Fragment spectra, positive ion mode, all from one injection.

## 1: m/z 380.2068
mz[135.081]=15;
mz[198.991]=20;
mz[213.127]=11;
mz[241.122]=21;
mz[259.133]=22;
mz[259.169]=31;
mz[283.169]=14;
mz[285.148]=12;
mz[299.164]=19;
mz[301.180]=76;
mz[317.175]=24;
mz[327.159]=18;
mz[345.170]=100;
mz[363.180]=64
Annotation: Ion C20H30NO6+, likely [M+NH4]+ of C20H26O6; structure open. Elutes at 473 s.
Annotated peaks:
- 135.081: C9H11O+
- 213.127: C15H17O+
- 259.133: C16H19O3+
- 259.169: C17H23O2+
- 283.169: C19H23O2+ loss of CH7NO4
- 285.148: C18H21O3+ loss of C2H9NO3
- 299.164: C19H23O3+ loss of CH7NO3
- 301.180: C19H25O3+ loss of CH5NO3
- 317.175: C19H25O4+ loss of CH5NO2
- 327.159: C20H23O4+ loss of 2 H2O + NH3
- 345.170: C20H25O5+ loss of H2O + NH3
- 363.180: C20H27O6+ loss of NH3

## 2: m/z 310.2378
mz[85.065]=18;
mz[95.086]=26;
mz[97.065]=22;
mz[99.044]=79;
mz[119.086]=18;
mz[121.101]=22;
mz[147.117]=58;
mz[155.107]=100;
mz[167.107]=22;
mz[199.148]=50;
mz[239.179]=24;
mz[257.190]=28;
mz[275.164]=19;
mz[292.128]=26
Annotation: Ion C18H32NO3+, likely [M+NH4]+ of C18H28O3; structure open. Elutes at 472 s.
Annotated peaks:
- 85.065: C5H9O+
- 95.086: C7H11+
- 97.065: C6H9O+
- 99.044: C5H7O2+
- 119.086: C9H11+
- 147.117: C11H15+
- 155.107: C9H15O2+
- 167.107: C10H15O2+
- 199.148: C15H19+
- 239.179: C18H23+ loss of H9NO3
- 257.190: C18H25O+ loss of 2 H2O + NH3

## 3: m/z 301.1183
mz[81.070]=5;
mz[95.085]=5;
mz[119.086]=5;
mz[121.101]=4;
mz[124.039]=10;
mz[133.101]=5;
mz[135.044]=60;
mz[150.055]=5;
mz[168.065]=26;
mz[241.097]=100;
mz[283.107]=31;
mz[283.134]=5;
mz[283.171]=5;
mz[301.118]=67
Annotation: The ion is C16H17N2O4+. Elutes at 461 s.
Annotated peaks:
- 81.070: C6H9+
- 95.085: C7H11+
- 119.086: C9H11+
- 124.039: C6H6NO2+
- 133.101: C10H13+
- 135.044: C8H7O2+
- 150.055: C8H8NO2+
- 168.065: C8H10NO3+
- 241.097: C14H13N2O2+ loss of C2H4O2
- 283.107: C16H15N2O3+ loss of H2O
- 301.118: precursor

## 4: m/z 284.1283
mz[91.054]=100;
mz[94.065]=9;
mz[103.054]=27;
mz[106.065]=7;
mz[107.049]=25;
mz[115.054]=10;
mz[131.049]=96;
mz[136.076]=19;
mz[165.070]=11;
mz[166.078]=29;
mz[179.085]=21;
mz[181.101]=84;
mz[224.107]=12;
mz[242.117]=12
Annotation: Ion C17H18NO3+, likely [M+H]+ of C17H17NO3; structure open. Elutes at 463 s.
Annotated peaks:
- 91.054: C7H7+
- 94.065: C6H8N+
- 103.054: C8H7+
- 106.065: C7H8N+
- 107.049: C7H7O+
- 115.054: C9H7+
- 131.049: C9H7O+
- 136.076: C8H10NO+
- 165.070: C13H9+
- 166.078: C13H10+•
- 179.085: C14H11+
- 181.101: C14H13+
- 224.107: C15H14NO+ loss of C2H4O2
- 242.117: C15H16NO2+ loss of C2H2O

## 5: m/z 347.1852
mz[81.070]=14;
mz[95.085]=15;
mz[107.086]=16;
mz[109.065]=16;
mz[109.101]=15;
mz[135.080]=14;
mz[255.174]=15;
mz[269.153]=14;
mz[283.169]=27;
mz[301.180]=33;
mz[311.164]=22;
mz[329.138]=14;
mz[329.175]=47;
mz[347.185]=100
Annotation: The ion is C20H27O5+. Elutes at 463 s.
Annotated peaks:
- 81.070: C6H9+
- 95.085: C7H11+
- 107.086: C8H11+
- 109.065: C7H9O+
- 109.101: C8H13+
- 135.080: C9H11O+
- 255.174: C18H23O+ loss of C2H4O4
- 269.153: C18H21O2+ loss of C2H6O3
- 283.169: C19H23O2+ loss of CH2O2 + H2O
- 301.180: C19H25O3+ loss of CH2O2
- 311.164: C20H23O3+ loss of 2 H2O
- 329.175: C20H25O4+ loss of H2O
- 347.185: precursor

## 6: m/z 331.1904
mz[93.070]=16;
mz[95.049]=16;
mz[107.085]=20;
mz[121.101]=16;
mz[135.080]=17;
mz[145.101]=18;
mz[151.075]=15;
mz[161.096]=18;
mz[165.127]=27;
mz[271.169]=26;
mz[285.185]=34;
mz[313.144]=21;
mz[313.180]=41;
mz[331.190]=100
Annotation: The ion is C20H27O4+. Elutes at 462 s.
Annotated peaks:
- 93.070: C7H9+
- 95.049: C6H7O+
- 107.085: C8H11+
- 135.080: C9H11O+
- 145.101: C11H13+
- 151.075: C9H11O2+
- 161.096: C11H13O+
- 165.127: C11H17O+
- 271.169: C18H23O2+ loss of C2H4O2
- 285.185: C19H25O2+ loss of CH2O2
- 313.180: C20H25O3+ loss of H2O
- 331.190: precursor

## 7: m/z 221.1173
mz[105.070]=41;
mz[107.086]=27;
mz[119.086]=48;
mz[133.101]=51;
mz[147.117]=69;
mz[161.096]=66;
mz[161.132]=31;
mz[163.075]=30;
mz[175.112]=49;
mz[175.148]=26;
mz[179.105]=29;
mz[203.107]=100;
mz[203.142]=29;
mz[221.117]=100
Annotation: Ion C13H17O3+, likely [M+H]+ of C13H16O3; structure open. Elutes at 452 s.
Annotated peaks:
- 105.070: C8H9+
- 107.086: C8H11+
- 119.086: C9H11+
- 133.101: C10H13+ loss of C3H4O3
- 147.117: C11H15+ loss of C2H2O3
- 161.096: C11H13O+ loss of C2H4O2
- 163.075: C10H11O2+ loss of C3H6O
- 175.112: C12H15O+ loss of CH2O2
- 203.107: C13H15O2+ loss of H2O
- 221.117: precursor

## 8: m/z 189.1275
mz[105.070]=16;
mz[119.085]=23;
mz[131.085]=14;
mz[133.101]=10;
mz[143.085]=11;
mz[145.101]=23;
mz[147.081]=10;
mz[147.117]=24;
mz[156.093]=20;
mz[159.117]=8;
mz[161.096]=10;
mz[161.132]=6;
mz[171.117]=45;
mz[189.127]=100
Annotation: The ion is C13H17O+. Elutes at 469 s.
Annotated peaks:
- 105.070: C8H9+ loss of C5H8O
- 119.085: C9H11+ loss of C4H6O
- 131.085: C10H11+ loss of C3H6O
- 133.101: C10H13+ loss of C3H4O
- 143.085: C11H11+ loss of C2H6O
- 145.101: C11H13+ loss of C2H4O
- 147.081: C10H11O+ loss of C3H6
- 147.117: C11H15+ loss of C2H2O
- 156.093: C12H12+•
- 159.117: C12H15+ loss of CH2O
- 161.096: C11H13O+ loss of C2H4
- 161.132: C12H17+ loss of CO
- 171.117: C13H15+ loss of H2O
- 189.127: precursor

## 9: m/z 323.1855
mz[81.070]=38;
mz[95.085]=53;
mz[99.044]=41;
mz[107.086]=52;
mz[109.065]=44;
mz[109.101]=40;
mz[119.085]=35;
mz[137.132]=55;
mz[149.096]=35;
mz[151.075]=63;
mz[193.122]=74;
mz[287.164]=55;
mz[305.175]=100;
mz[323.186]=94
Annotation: The ion is C18H27O5+. Elutes at 458 s.
Annotated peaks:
- 81.070: C6H9+
- 95.085: C7H11+
- 99.044: C5H7O2+
- 107.086: C8H11+
- 109.065: C7H9O+
- 109.101: C8H13+
- 119.085: C9H11+
- 137.132: C10H17+
- 149.096: C10H13O+
- 151.075: C9H11O2+
- 193.122: C12H17O2+
- 287.164: C18H23O3+ loss of 2 H2O
- 305.175: C18H25O4+ loss of H2O
- 323.186: precursor

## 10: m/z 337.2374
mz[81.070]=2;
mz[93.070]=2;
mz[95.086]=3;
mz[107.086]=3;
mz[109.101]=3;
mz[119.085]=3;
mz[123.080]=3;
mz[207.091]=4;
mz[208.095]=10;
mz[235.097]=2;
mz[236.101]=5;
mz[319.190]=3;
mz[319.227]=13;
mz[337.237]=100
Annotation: The ion is C20H33O4+. Elutes at 456 s.
Annotated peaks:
- 81.070: C6H9+
- 93.070: C7H9+
- 95.086: C7H11+
- 107.086: C8H11+
- 109.101: C8H13+
- 119.085: C9H11+
- 123.080: C8H11O+
- 319.227: C20H31O3+ loss of H2O
- 337.237: precursor

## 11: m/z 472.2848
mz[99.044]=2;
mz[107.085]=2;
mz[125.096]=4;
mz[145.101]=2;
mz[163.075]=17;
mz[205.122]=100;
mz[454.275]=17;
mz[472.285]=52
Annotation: Ion C31H38NO3+, likely [M+H]+ of C31H37NO3; structure open. Likely class: Benzene and substituted derivatives. Elutes at 463 s.
Annotated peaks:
- 163.075: C10H11O2+
- 205.122: C13H17O2+
- 454.275: C31H36NO2+ loss of H2O
- 472.285: precursor

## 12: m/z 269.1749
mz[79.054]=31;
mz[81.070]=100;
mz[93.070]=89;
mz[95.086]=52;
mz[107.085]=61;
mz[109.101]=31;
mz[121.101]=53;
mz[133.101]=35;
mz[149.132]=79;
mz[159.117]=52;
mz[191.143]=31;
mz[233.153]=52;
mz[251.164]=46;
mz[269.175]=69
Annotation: The ion is C15H25O4+. Elutes at 452 s.
Annotated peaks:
- 79.054: C6H7+
- 81.070: C6H9+
- 93.070: C7H9+
- 95.086: C7H11+
- 107.085: C8H11+
- 109.101: C8H13+
- 133.101: C10H13+
- 149.132: C11H17+
- 159.117: C12H15+
- 191.143: C13H19O+ loss of C2H6O3
- 233.153: C15H21O2+ loss of 2 H2O
- 251.164: C15H23O3+ loss of H2O
- 269.175: precursor

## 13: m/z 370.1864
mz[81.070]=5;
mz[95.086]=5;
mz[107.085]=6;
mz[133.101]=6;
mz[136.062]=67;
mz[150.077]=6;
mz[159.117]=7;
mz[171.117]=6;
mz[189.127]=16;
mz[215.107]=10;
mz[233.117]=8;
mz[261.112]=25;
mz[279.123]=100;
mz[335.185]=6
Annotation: Ion C18H28NO7+, likely [M+NH4]+ of C18H24O7; structure open. Elutes at 468 s.
Annotated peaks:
- 81.070: C6H9+
- 95.086: C7H11+
- 107.085: C8H11+
- 133.101: C10H13+
- 159.117: C12H15+
- 171.117: C13H15+
- 189.127: C13H17O+
- 233.117: C14H17O3+
- 261.112: C15H17O4+
- 279.123: C15H19O5+ loss of C3H9NO2

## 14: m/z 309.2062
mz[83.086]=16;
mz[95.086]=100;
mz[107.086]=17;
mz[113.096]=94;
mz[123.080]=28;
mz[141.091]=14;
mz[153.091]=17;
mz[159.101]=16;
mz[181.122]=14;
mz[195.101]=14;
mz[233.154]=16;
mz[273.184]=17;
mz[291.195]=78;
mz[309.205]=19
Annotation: The ion is C18H29O4+. Elutes at 452 s.
Annotated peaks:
- 83.086: C6H11+
- 95.086: C7H11+
- 107.086: C8H11+
- 113.096: C7H13O+
- 123.080: C8H11O+
- 141.091: C8H13O2+
- 153.091: C9H13O2+
- 159.101: C8H15O3+
- 181.122: C11H17O2+
- 195.101: C11H15O3+
- 233.154: C15H21O2+ loss of C3H8O2
- 273.184: C18H25O2+ loss of 2 H2O
- 291.195: C18H27O3+ loss of H2O
- 309.205: precursor

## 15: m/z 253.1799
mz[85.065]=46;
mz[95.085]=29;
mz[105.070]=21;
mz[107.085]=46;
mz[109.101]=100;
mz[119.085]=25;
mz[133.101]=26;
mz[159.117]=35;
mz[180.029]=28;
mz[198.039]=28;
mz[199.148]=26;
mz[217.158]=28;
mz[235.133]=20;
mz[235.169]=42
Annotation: The ion is C15H25O3+. Elutes at 465 s.
Annotated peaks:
- 85.065: C5H9O+
- 95.085: C7H11+
- 105.070: C8H9+
- 107.085: C8H11+
- 109.101: C8H13+
- 119.085: C9H11+
- 133.101: C10H13+
- 159.117: C12H15+ loss of C3H10O3
- 199.148: C15H19+ loss of 3 H2O
- 217.158: C15H21O+ loss of 2 H2O
- 235.169: C15H23O2+ loss of H2O

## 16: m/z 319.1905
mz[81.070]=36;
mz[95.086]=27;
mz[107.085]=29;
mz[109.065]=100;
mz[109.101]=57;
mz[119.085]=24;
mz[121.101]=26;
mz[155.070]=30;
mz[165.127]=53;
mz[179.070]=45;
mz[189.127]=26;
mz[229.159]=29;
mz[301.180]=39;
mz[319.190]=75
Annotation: The ion is C19H27O4+. Elutes at 457 s.
Annotated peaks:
- 81.070: C6H9+
- 95.086: C7H11+
- 107.085: C8H11+
- 109.065: C7H9O+
- 109.101: C8H13+
- 119.085: C9H11+
- 155.070: C8H11O3+
- 165.127: C11H17O+
- 179.070: C10H11O3+
- 189.127: C13H17O+
- 229.159: C16H21O+ loss of C3H6O3
- 301.180: C19H25O3+ loss of H2O
- 319.190: precursor

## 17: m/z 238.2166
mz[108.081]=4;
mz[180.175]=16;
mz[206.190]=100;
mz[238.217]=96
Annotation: The ion is C15H28NO+. Elutes at 453 s.
Annotated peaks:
- 108.081: C7H10N+
- 180.175: C12H22N+ loss of C3H6O
- 206.190: C14H24N+ loss of CH4O
- 238.217: precursor

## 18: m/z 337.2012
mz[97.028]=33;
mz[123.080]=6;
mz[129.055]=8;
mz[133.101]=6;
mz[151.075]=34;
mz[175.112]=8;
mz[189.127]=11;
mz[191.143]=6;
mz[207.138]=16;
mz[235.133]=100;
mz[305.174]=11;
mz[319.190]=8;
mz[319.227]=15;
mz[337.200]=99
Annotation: The ion is C19H29O5+. Elutes at 450 s.
Annotated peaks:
- 97.028: C5H5O2+
- 123.080: C8H11O+
- 129.055: C6H9O3+
- 133.101: C10H13+
- 151.075: C9H11O2+
- 175.112: C12H15O+
- 189.127: C13H17O+
- 191.143: C13H19O+
- 207.138: C13H19O2+
- 235.133: C14H19O3+
- 305.174: C18H25O4+ loss of CH4O
- 319.190: C19H27O4+ loss of H2O
- 337.200: precursor

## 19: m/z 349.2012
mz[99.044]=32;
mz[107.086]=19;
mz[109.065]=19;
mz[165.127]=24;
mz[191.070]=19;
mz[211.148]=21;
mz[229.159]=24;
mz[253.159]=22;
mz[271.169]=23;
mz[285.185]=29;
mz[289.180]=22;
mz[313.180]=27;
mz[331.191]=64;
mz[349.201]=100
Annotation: The ion is C20H29O5+. Elutes at 469 s.
Annotated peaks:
- 99.044: C5H7O2+
- 107.086: C8H11+
- 109.065: C7H9O+
- 165.127: C11H17O+
- 191.070: C11H11O3+
- 211.148: C16H19+
- 229.159: C16H21O+
- 253.159: C18H21O+ loss of C2H8O4
- 271.169: C18H23O2+ loss of C2H6O3
- 285.185: C19H25O2+ loss of CH2O2 + H2O
- 289.180: C18H25O3+ loss of C2H4O2
- 313.180: C20H25O3+ loss of 2 H2O
- 331.191: C20H27O4+ loss of H2O
- 349.201: precursor

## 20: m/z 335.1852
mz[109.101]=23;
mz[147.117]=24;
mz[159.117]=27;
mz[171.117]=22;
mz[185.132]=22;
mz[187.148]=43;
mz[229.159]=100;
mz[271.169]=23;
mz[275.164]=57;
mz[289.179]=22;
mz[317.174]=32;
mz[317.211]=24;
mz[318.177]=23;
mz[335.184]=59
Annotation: The ion is C19H27O5+. Elutes at 461 s.
Annotated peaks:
- 109.101: C8H13+
- 147.117: C11H15+
- 159.117: C12H15+
- 171.117: C13H15+
- 185.132: C14H17+
- 187.148: C14H19+
- 229.159: C16H21O+
- 271.169: C18H23O2+ loss of CH2O2 + H2O
- 275.164: C17H23O3+ loss of C2H4O2
- 289.179: C18H25O3+ loss of CH2O2
- 317.174: C19H25O4+ loss of H2O
- 335.184: precursor

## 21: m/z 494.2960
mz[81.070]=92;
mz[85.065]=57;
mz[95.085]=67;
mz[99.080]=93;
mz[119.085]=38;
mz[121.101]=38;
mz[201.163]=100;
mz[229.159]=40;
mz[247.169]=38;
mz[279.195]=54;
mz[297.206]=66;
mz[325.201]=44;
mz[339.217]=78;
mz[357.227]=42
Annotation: Ion C23H44NO10+, likely [M+NH4]+ of C23H40O10; structure open. Elutes at 459 s.
Annotated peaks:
- 81.070: C6H9+
- 85.065: C5H9O+
- 95.085: C7H11+
- 99.080: C6H11O+
- 119.085: C9H11+
- 201.163: C15H21+
- 229.159: C16H21O+
- 247.169: C16H23O2+
- 297.206: C17H29O4+
- 357.227: C19H33O6+

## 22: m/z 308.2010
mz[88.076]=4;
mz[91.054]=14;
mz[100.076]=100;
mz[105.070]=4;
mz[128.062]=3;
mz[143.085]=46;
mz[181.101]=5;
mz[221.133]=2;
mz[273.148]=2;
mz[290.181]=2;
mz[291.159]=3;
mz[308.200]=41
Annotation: The ion is C21H26NO+. Elutes at 456 s.
Annotated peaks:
- 91.054: C7H7+
- 100.076: C5H10NO+
- 143.085: C11H11+
- 181.101: C14H13+
- 308.200: precursor
Candidates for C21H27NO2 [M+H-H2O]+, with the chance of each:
- 0.04 CCC(=O)N(C)CC(C)C(O)(Cc1ccccc1)c1ccccc1
- 0.03 3-methyl-4-morpholin-4-yl-1,2-diphenylbutan-2-ol, CC(CN1CCOCC1)C(O)(Cc1ccccc1)c1ccccc1
- 0.03 Norpropoxyphene, CCC(=O)OC(Cc1ccccc1)(c1ccccc1)C(C)CNC
- 0.90 none of these

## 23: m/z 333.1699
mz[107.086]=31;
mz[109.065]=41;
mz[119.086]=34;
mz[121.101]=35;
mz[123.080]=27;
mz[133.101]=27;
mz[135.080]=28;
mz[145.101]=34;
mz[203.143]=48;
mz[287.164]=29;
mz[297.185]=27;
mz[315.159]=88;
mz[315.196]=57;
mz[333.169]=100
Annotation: The ion is C19H25O5+. Elutes at 453 s.
Annotated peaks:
- 107.086: C8H11+
- 109.065: C7H9O+
- 119.086: C9H11+
- 123.080: C8H11O+
- 133.101: C10H13+
- 135.080: C9H11O+
- 145.101: C11H13+
- 203.143: C14H19O+
- 287.164: C18H23O3+ loss of CH2O2
- 315.159: C19H23O4+ loss of H2O
- 333.169: precursor

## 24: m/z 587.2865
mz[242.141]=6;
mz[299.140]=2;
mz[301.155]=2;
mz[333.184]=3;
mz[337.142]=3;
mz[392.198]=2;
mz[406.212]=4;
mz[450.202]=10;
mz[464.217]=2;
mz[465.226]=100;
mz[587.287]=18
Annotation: Ion C33H39N4O6+, likely [M+H]+ of C33H38N4O6; structure open. Likely class: Tetrapyrroles and derivatives. Elutes at 466 s.
Annotated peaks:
- 450.202: C25H28N3O5+
- 587.287: precursor
Candidates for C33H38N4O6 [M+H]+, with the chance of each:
- 0.30 C=CC1=C(C)C(Cc2[nH]c(C=c3[nH]c(=CC4=NC(=O)C(C)C4=CC)c(C)c3CCC(=O)O)c(CCC(=O)O)c2C)NC1=O
- 0.70 none of these

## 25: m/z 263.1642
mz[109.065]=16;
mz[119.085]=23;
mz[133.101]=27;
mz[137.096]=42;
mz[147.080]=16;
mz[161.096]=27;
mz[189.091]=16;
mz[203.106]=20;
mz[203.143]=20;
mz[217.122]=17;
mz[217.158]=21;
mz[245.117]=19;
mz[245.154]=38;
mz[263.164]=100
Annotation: The ion is C16H23O3+. Elutes at 465 s.
Annotated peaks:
- 109.065: C7H9O+
- 119.085: C9H11+
- 133.101: C10H13+
- 137.096: C9H13O+
- 147.080: C10H11O+
- 161.096: C11H13O+
- 189.091: C12H13O2+ loss of C4H10O
- 203.106: C13H15O2+ loss of C3H8O
- 203.143: C14H19O+ loss of C2H4O2
- 217.122: C14H17O2+ loss of C2H6O
- 217.158: C15H21O+ loss of CH2O2
- 245.154: C16H21O2+ loss of H2O
- 263.164: precursor

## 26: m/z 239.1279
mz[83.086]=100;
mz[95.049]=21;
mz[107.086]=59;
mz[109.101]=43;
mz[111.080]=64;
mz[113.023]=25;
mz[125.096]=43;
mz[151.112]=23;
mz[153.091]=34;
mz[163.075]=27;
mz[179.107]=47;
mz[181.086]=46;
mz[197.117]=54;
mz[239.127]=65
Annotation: Ion C13H19O4+, likely [M+H]+ of C13H18O4; structure open. Likely class: Benzene and substituted derivatives. Elutes at 446 s.
Annotated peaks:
- 83.086: C6H11+
- 95.049: C6H7O+
- 107.086: C8H11+
- 109.101: C8H13+
- 111.080: C7H11O+
- 113.023: C5H5O3+
- 125.096: C8H13O+
- 151.112: C10H15O+ loss of C3H4O3
- 153.091: C9H13O2+ loss of C4H6O2
- 163.075: C10H11O2+ loss of C3H8O2
- 179.107: C11H15O2+ loss of C2H4O2
- 181.086: C10H13O3+ loss of C3H6O
- 197.117: C11H17O3+ loss of C2H2O
- 239.127: precursor

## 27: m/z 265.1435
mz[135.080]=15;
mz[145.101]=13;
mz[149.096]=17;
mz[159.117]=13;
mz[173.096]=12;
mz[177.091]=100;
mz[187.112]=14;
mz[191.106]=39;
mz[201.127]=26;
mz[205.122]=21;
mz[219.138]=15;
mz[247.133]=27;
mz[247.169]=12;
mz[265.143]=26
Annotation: The ion is C15H21O4+. Elutes at 464 s.
Annotated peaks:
- 135.080: C9H11O+
- 145.101: C11H13+
- 149.096: C10H13O+
- 159.117: C12H15+
- 173.096: C12H13O+ loss of C3H8O3
- 177.091: C11H13O2+ loss of C4H8O2
- 187.112: C13H15O+ loss of C2H6O3
- 191.106: C12H15O2+ loss of C3H6O2
- 201.127: C14H17O+ loss of CH2O2 + H2O
- 205.122: C13H17O2+ loss of C2H4O2
- 219.138: C14H19O2+ loss of CH2O2
- 247.133: C15H19O3+ loss of H2O
- 265.143: precursor

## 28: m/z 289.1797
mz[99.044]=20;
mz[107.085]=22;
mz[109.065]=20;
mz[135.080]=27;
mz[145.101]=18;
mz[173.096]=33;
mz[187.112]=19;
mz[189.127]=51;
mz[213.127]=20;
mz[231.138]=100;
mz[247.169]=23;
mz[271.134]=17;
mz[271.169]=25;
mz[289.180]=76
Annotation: The ion is C18H25O3+. Elutes at 463 s.
Annotated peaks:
- 99.044: C5H7O2+
- 107.085: C8H11+
- 109.065: C7H9O+
- 135.080: C9H11O+
- 145.101: C11H13+
- 173.096: C12H13O+
- 187.112: C13H15O+
- 189.127: C13H17O+
- 213.127: C15H17O+ loss of C3H8O2
- 231.138: C15H19O2+ loss of C3H6O
- 247.169: C16H23O2+ loss of C2H2O
- 271.169: C18H23O2+ loss of H2O
- 289.180: precursor

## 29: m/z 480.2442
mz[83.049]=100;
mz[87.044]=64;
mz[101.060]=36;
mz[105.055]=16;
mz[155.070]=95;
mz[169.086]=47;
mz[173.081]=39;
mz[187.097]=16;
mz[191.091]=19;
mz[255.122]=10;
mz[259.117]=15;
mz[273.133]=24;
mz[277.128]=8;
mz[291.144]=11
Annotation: Ion C21H38NO11+, likely [M+NH4]+ of C21H34O11; structure open. Likely class: Carboxylic acids and derivatives. Elutes at 472 s.
Annotated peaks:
- 83.049: C5H7O+
- 87.044: C4H7O2+
- 101.060: C5H9O2+
- 105.055: C4H9O3+
- 155.070: C8H11O3+
- 169.086: C9H13O3+
- 173.081: C8H13O4+
- 187.097: C9H15O4+
- 191.091: C8H15O5+
- 255.122: C13H19O5+
- 259.117: C12H19O6+
- 273.133: C13H21O6+
- 277.128: C12H21O7+
- 291.144: C13H23O7+

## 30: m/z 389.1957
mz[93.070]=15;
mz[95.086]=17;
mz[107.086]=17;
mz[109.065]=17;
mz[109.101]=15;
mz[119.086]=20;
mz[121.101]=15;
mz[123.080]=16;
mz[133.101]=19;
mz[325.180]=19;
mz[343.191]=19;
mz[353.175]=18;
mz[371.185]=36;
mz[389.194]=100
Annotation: The ion is C22H29O6+. Elutes at 471 s.
Annotated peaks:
- 93.070: C7H9+
- 95.086: C7H11+
- 107.086: C8H11+
- 109.065: C7H9O+
- 109.101: C8H13+
- 119.086: C9H11+
- 123.080: C8H11O+
- 133.101: C10H13+
- 325.180: C21H25O3+ loss of CH2O2 + H2O
- 343.191: C21H27O4+ loss of CH2O2
- 353.175: C22H25O4+ loss of 2 H2O
- 371.185: C22H27O5+ loss of H2O
- 389.194: precursor

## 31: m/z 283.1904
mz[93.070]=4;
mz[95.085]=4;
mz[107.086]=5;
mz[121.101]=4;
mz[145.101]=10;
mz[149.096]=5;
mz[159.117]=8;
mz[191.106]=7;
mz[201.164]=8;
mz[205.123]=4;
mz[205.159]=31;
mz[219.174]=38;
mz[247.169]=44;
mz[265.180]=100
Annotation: Ion C16H27O4+, likely [M+H]+ of C16H26O4; structure open. Elutes at 461 s.
Annotated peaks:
- 107.086: C8H11+
- 145.101: C11H13+
- 149.096: C10H13O+
- 201.164: C15H21+ loss of CH6O4
- 205.159: C14H21O+ loss of C2H6O3
- 219.174: C15H23O+ loss of CH2O2 + H2O
- 247.169: C16H23O2+ loss of 2 H2O
- 265.180: C16H25O3+ loss of H2O

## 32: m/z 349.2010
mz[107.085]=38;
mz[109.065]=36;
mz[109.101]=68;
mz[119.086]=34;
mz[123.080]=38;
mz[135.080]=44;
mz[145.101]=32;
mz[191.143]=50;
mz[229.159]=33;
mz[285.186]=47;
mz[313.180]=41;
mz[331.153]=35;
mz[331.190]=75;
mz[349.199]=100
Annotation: The ion is C20H29O5+. Elutes at 447 s.
Annotated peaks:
- 107.085: C8H11+
- 109.065: C7H9O+
- 109.101: C8H13+
- 119.086: C9H11+
- 123.080: C8H11O+
- 135.080: C9H11O+
- 145.101: C11H13+
- 191.143: C13H19O+
- 229.159: C16H21O+
- 285.186: C19H25O2+ loss of CH2O2 + H2O
- 313.180: C20H25O3+ loss of 2 H2O
- 331.190: C20H27O4+ loss of H2O
- 349.199: precursor

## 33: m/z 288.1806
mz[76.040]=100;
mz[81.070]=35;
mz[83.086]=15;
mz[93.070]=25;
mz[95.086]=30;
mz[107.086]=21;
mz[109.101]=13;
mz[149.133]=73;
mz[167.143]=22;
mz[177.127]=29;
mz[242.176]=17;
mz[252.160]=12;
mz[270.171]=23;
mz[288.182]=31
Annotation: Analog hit: 3-hydroxyundecanoyl glycine | CCCCCCCCC(O)CC(=O)NCC(=O)O | [M+H]+ | delta +27.9949 | +CO. (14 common, 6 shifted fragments) Ion C14H26NO5+, neutral C14H25NO5. The scaffold is a hypothesis. Elutes at 466 s.
Annotated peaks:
- 76.040: C2H6NO2+
- 81.070: C6H9+
- 83.086: C6H11+
- 93.070: C7H9+
- 95.086: C7H11+
- 107.086: C8H11+
- 109.101: C8H13+
- 149.133: C11H17+
- 167.143: C11H19O+
- 177.127: C12H17O+
- 242.176: C13H24NO3+ loss of CH2O2
- 270.171: C14H24NO4+ loss of H2O
- 288.182: precursor

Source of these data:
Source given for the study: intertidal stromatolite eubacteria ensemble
Acquired on: Q Exactive
Method: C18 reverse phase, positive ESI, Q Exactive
Extract: methanol (100%)
Site: S3
Setting: stromatolite barrage pool
Material: pool water (dissolved organic matter)
Title: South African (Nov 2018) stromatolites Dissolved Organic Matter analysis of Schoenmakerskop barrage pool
